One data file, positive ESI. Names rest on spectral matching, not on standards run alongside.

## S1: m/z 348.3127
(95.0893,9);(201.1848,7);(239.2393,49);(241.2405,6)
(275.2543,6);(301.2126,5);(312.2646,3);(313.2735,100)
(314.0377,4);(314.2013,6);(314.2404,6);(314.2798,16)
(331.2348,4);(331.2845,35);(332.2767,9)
Tentative: MG 16:0 (C19H38O4, [M+NH4]+). Branching and the place of the chain on the backbone are not determined. Class: monoacylglycerol. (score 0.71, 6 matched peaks). Retention 7.2 min.
Annotated peaks: 239.2393 C16H31O+; 313.2735 C19H37O3+; 331.2845 C19H39O4+

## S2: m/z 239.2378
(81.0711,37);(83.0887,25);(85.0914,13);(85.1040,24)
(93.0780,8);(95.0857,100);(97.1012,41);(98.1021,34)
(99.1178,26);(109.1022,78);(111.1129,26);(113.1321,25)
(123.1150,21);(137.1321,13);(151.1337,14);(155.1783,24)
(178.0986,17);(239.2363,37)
Ion formula C16H31O+; adduct and structure open. Class: Fatty Acyls. Retention 7.7 min.
Annotated peaks: 81.0711 C6H9+; 95.0857 C7H11+; 97.1012 C7H13+; 99.1178 C7H15+; 109.1022 C8H13+; 113.1321 C8H17+; 123.1150 C9H15+; 137.1321 C10H17+; 155.1783 C11H23+; 239.2363 C16H31O+ (precursor)

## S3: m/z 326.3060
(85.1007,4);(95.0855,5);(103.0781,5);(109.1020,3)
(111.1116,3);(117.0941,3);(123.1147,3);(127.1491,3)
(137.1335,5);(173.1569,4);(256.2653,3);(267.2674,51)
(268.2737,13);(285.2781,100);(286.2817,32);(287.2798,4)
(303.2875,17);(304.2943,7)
Ion formula C20H40NO2+; adduct and structure open. Retention 8.2 min.
Annotated peaks: 95.0855 C7H11+; 137.1335 C10H17+; 267.2674 C18H35O+; 285.2781 C18H37O2+

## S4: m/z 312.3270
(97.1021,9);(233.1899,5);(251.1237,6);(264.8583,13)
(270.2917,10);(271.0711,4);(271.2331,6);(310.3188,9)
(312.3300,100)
No confident match or formula. Retention 8.3 min.

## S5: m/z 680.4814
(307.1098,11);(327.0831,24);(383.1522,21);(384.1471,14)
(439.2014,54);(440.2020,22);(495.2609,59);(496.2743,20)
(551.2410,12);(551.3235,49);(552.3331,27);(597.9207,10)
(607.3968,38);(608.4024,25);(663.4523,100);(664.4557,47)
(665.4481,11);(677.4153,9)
Ion formula C42H67NO4P+; adduct and structure open. Class: Organic phosphoric acids and derivatives. Retention 9.1 min.
Annotated peaks: 439.2014 C26H32O4P+; 495.2609 C30H40O4P+; 551.3235 C34H48O4P+; 607.3968 C38H56O4P+; 663.4523 C42H64O4P+

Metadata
Source: Staphylococcus warneri
Instrument: maXis
Study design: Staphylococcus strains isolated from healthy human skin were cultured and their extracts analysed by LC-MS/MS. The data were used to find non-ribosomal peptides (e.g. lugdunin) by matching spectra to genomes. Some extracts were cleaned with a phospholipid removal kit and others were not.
Material: bacterial culture supernatant extract
Extract: methanol
Medium: Tryptic Soy Broth
Setting: healthy human skin isolate
Dataset: Staphylococcus healthy skin isolates
